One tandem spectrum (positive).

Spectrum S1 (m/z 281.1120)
281.1129=1.000 = C13H17N2O5+ precursor
263.1022=0.100 = C13H15N2O4+ loss of H2O
152.0702=0.063 = C8H10NO2+
126.0544=0.049 = C6H8NO2+
263.0662=0.038
235.1068=0.038 = C12H15N2O3+ loss of CH2O2
204.0867=0.037 = C8H14NO5+ loss of C5H3N
138.0544=0.031 = C7H8NO2+
219.1118=0.031 = C12H15N2O2+ loss of CH2O3
263.1386=0.030
221.0918=0.026 = C11H13N2O3+ loss of C2H4O2
237.1238=0.025
140.0701=0.022 = C7H10NO2+
191.0439=0.020 = C9H7N2O3+ loss of C4H10O2
Call: Ion C13H17N2O5+, likely [M+H]+ of C13H16N2O5; structure open. It comes off at 0.9 min.
Candidates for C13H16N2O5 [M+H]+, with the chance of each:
  Cc1ncc(COC(=O)C2CCC(=O)N2)c(CO)c1O 0.06
  2-(3-pyridin-3-ylpropanoylamino)pentanedioic acid, O=C(O)CCC(NC(=O)CCc1cccnc1)C(=O)O 0.05
  none of these 0.89

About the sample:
Source given for the study: environmental samples
Acquired on: Q Exactive
Setting: Amazon rain-forest soil
Method: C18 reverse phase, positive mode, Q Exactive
Extract: solid phase extraction (PPL), methanol
Material: soil dissolved organic matter
Dataset: Soil DOM
